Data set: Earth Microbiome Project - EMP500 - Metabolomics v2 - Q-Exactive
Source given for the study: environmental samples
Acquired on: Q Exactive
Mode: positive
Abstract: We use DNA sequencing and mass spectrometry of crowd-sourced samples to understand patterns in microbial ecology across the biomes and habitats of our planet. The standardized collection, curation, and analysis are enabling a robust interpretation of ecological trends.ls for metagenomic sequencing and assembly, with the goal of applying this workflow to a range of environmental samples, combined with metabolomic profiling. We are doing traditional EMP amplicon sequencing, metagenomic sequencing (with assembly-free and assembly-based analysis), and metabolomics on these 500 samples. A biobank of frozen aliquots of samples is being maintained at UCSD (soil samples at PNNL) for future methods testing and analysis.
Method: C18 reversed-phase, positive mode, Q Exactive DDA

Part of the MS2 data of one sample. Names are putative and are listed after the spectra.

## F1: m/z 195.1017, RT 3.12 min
strong (>30%): 195.1015 [precursor] 149.0962 [C10H13O+ (loss of CH2O2)] 135.1168 107.0856 [C8H11+ (loss of C3H4O3)] 93.0700 [C7H9+]
medium (5-30%): 135.0805 [C9H11O+ (loss of C2H4O2)] 180.0781 [C10H12O3+•] 81.0701 [C6H9+] 177.1275 109.1012 [C8H13+ (loss of C3H2O3)] 177.0913 [C11H13O2+ (loss of H2O)] 177.0547 121.1014 95.0855 [C7H11+] 121.0649 [C8H9O+ (loss of C3H6O2)] 164.0833 [C10H12O2+•] 165.0551 [C9H9O3+ (loss of C2H6)] 123.0804 [C8H11O+ (loss of C3H4O2)] 79.0545 [C6H7+] 109.0649 [C7H9O+ (loss of C4H6O2)] 159.1169 131.0856 [C10H11+ (loss of CH2O2 + H2O)] 149.1330 145.0287 127.0389 [C6H7O3+ (loss of C5H8)] 137.0959 [C9H13O+ (loss of C2H2O2)] 105.0700 [C8H9+ (loss of C3H6O3)] 135.0442 [C8H7O2+ (loss of C3H8O)]
## F2: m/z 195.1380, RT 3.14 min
strong (>30%): 135.1168 195.1380 [precursor] 109.1012 [C8H13+ (loss of C4H6O2)] 107.0856 [C8H11+ (loss of C4H8O2)] 177.1275 [C12H17O+ (loss of H2O)] 149.0962 [C10H13O+ (loss of C2H6O)] 127.0390 93.0700 [C7H9+]
medium (5-30%): 95.0856 [C7H11+] 81.0701 [C6H9+] 149.1325 [C11H17+ (loss of CH2O2)] 177.0912 121.1013 135.0805 [C9H11O+ (loss of C3H8O)] 123.0804 [C8H11O+ (loss of C4H8O)] 121.0649 [C8H9O+ (loss of C4H10O)] 159.1170 131.0855 [C10H11+ (loss of C2H8O2)] 85.0649 [C5H9O+] 67.0546 [C5H7+] 97.0649 [C6H9O+ (loss of C6H10O)] 83.0494 [C5H7O+] 69.0703 [C5H9+] 151.1117 [C10H15O+ (loss of C2H4O)] 133.1014 79.0544 [C6H7+] 105.0699 [C8H9+ (loss of C4H10O2)] 177.0549
## F3: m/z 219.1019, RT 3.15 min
strong (>30%): 189.0910 [C12H13O2+ (loss of CH2O)] 219.1018 [precursor] 201.0910 [C13H13O2+ (loss of H2O)] 174.0676 [C11H10O2+•]
medium (5-30%): 131.0855 [C10H11+ (loss of C3H4O3)] 159.0806 [C11H11O+ (loss of C2H4O2)] 159.1169 141.0699 [C11H9+ (loss of C2H6O3)] 157.0649 [C11H9O+ (loss of C2H6O2)] 129.0698 [C10H9+ (loss of C3H6O3)] 191.1065 [C12H15O2+ (loss of CO)] 169.0647 [C12H9O+ (loss of CH6O2)] 186.0676 [C12H10O2+•] 145.1012 201.1638 175.0753 [C11H11O2+ (loss of C2H4O)] 158.0727 173.1325 170.0727 105.0699 [C8H9+] 119.0855 [C9H11+] 161.1325
weak (<5%): 173.0960 [C12H13O+ (loss of CH2O2)] 163.0755 [C10H11O2+ (loss of C3H4O)] 161.0963 [C11H13O+ (loss of C2H2O2)]
## F4: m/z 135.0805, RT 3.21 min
strong (>30%): 135.0804 [precursor]
medium (5-30%): 93.0700 [C7H9+ (loss of C2H2O)] 107.0856 [C8H11+ (loss of CO)] 79.0545 [C6H7+ (loss of C3H4O)] 55.0184 [C3H3O+ (loss of C6H8)] 91.0543 [C7H7+ (loss of C2H4O)] 117.0699 [C9H9+ (loss of H2O)]
weak (<5%): 105.0699 [C8H9+ (loss of CH2O)] 107.0492 [C7H7O+ (loss of C2H4)] 95.0492 [C6H7O+ (loss of C3H4)] 115.0542 109.0649 [C7H9O+ (loss of C2H2)] 67.0546 [C5H7+ (loss of C4H4O)] 119.0855
## F5: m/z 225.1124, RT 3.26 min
strong (>30%): 125.0597 [C7H9O2+] 125.0961 [C8H13O+] 165.1274 189.0912 [C12H13O2+ (loss of 2 H2O)] 207.1375 207.1011 [C12H15O3+ (loss of H2O)] 161.0961 [C11H13O+ (loss of CH2O2 + H2O)] 225.1086
medium (5-30%): 107.0855 [C8H11+] 95.0855 [C7H11+] 81.0700 [C6H9+] 151.0753 [C9H11O2+ (loss of C3H6O2)] 69.0702 [C5H9+] 147.0805 [C10H11O+ (loss of C2H6O3)] 119.0855 [C9H11+] 147.1169 [C11H15+ (loss of CH2O4)] 133.1012 165.0911 [C10H13O2+ (loss of C2H4O2)] 155.0700 [C8H11O3+ (loss of C4H6O)] 93.0699 [C7H9+] 121.1012 69.0337 [C4H5O+] 123.0805 [C8H11O+] 109.1014 [C8H13+] 179.1062 [C11H15O2+ (loss of CH2O2)] 97.0649 [C6H9O+] 137.0960 [C9H13O+ (loss of C3H4O3)] 189.1275
## F6: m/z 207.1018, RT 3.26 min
strong (>30%): 147.1169 189.1274 119.0856 [C9H11+ (loss of C3H4O3)] 207.1011 [precursor] 147.0805 [C10H11O+ (loss of C2H4O2)] 161.1327 161.0962 [C11H13O+ (loss of CH2O2)] 105.0700 [C8H9+] 189.0913 [C12H13O2+ (loss of H2O)]
medium (5-30%): 133.1012 149.0962 [C10H13O+ (loss of C2H2O2)] 123.0804 [C8H11O+ (loss of C4H4O2)] 107.0856 [C8H11+] 151.0755 [C9H11O2+ (loss of C3H4O)] 121.1012 91.0542 [C7H7+] 93.0700 [C7H9+] 95.0857 [C7H11+] 107.0493 [C7H7O+] 81.0700 [C6H9+] 145.1012 147.0444 [C9H7O2+ (loss of C3H8O)] 83.0493 [C5H7O+] 175.0391 119.0492 [C8H7O+ (loss of C4H8O2)] 171.1166 137.0963 [C9H13O+ (loss of C3H2O2)] 165.1274
## F7: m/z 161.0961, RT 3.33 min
strong (>30%): 161.0961 [precursor]
medium (5-30%): 133.0648 [C9H9O+ (loss of C2H4)] 105.0699 [C8H9+ (loss of C3H4O)] 133.1011 119.0855 [C9H11+ (loss of C2H2O)] 107.0491 [C7H7O+ (loss of C4H6)] 146.0726 [C10H10O+•]
weak (<5%): 91.0542 [C7H7+ (loss of C4H6O)] 132.0570 [C9H8O+•] 143.0855 [C11H11+ (loss of H2O)] 81.0701 [C6H9+ (loss of C5H4O)] 119.0492 [C8H7O+ (loss of C3H6)] 159.0804 121.0646 [C8H9O+ (loss of C3H4)] 67.0545 [C5H7+ (loss of C6H6O)] 93.0700 [C7H9+ (loss of C4H4O)] 128.0621 117.0697 [C9H9+ (loss of C2H4O)] 131.0854 [C10H11+ (loss of CH2O)] 69.0702 [C5H9+ (loss of C6H4O)] 79.0545 [C6H7+ (loss of C5H6O)] 55.0183 [C3H3O+]
## F8: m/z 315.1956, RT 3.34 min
strong (>30%): 315.1953 [precursor] 185.0961 [C13H13O+]
medium (5-30%): 121.0649 [C8H9O+] 157.1011 [C12H13+] 297.1853 [C20H25O2+ (loss of H2O)] 227.1431 [C16H19O+ (loss of C4H8O2)] 95.0855 [C7H11+] 195.1168 [C15H15+] 209.1326 [C16H17+] 171.1169 [C13H15+] 251.1794 [C19H23+ (loss of CH2O2 + H2O)] 119.0854 [C9H11+] 145.1011 107.0856 [C8H11+] 199.1116 [C14H15O+] 169.1015 [C13H13+] 143.0855 [C11H11+] 287.2002 [C19H27O2+ (loss of CO)] 109.1012 [C8H13+] 279.1745 [C20H23O+ (loss of 2 H2O)] 105.0700 [C8H9+] 237.1284 [C17H17O+ (loss of C3H10O2)] 159.1172 187.1114 [C13H15O+] 181.1013 [C14H13+] 199.1476 [C15H19+] 197.1323 [C15H17+] 161.0967 [C11H13O+]
## F9: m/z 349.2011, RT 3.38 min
strong (>30%): 349.1994 [precursor] 313.1796 [C20H25O3+ (loss of 2 H2O)]
medium (5-30%): 187.1117 [C13H15O+] 267.1746 [C19H23O+ (loss of CH6O4)] 295.1696 [C20H23O2+ (loss of 3 H2O)] 157.1014 [C12H13+] 107.0492 [C7H7O+] 207.1167 169.1012 [C13H13+] 197.1324 [C15H17+] 225.1275 155.0855 [C12H11+] 183.1168 [C14H15+] 159.1170 95.0856 [C7H11+] 145.1013 243.1381 [C16H19O2+] 185.0962 [C13H13O+] 249.1638 [C19H21+] 119.0854 [C9H11+] 193.1016 143.0855 [C11H11+] 199.1119 [C14H15O+] 197.0961 107.0855 [C8H11+] 179.0851 [C14H11+] 205.1222 [C13H17O2+] 131.0859 [C10H11+]
## F10: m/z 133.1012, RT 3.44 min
strong (>30%): 105.0699 [C8H9+ (loss of C2H4)] 133.1011 91.0543 [C7H7+ (loss of C3H6)]
medium (5-30%): 131.0855
## F11: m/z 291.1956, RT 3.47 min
strong (>30%): 291.1954 [precursor] 123.0805 [C8H11O+] 109.0648 [C7H9O+] 149.0963 [C10H13O+] 273.1850 [C18H25O2+ (loss of H2O)]
medium (5-30%): 95.0856 [C7H11+] 81.0701 [C6H9+] 119.0855 [C9H11+] 145.1012 93.0701 [C7H9+] 121.1012 163.1118 [C11H15O+] 107.0857 [C8H11+] 121.0650 [C8H9O+] 131.0857 [C10H11+] 135.0805 [C9H11O+] 105.0700 [C8H9+] 146.0601 79.0544 [C6H7+] 133.0648 [C9H9O+] 137.0962 [C9H13O+] 71.0495 [C4H7O+] 133.1013 107.0493 [C7H7O+] 57.0340 [C3H5O+] 159.1171 67.0546 [C5H7+] 91.0542 [C7H7+]
## F12: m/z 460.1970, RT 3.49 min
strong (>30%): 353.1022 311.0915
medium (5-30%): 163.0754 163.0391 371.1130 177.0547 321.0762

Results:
F1 (195.1017): The ion is C11H15O3+.
F2 (195.1380): The ion is C12H19O2+. (p = 1.00)
F3 (219.1019): The ion is C13H15O3+. (p = 1.00)
F4 (135.0805): The ion is C9H11O+. (p = 1.00)
F5 (225.1124): Likely formula C12H16O4 ([M+H]+, ion C12H17O4+).
F6 (207.1018): The ion is C12H15O3+. (p = 1.00) Possibly an in-source product of F5.
F7 (161.0961): The ion is C11H13O+.
F8 (315.1956): The ion is C20H27O3+. (p = 1.00)
F9 (349.2011): Likely formula C20H28O5 ([M+H]+, ion C20H29O5+). (p = 0.84).
Chance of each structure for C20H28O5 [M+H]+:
CC1C(O)CC23COC(=O)C2=CCCC3C1(C)CCC1COC(=O)C1, p=22%
CC(C)C1=C2C3=CC=C(CO)C(O)C(O)C3(C)CCC2(C)C(O)C1=O, p=5%
other, p=73%
F10 (133.1012): The ion is C10H13+.
F11 (291.1956): The ion is C18H27O3+.
F12 (460.1970): Unassigned.
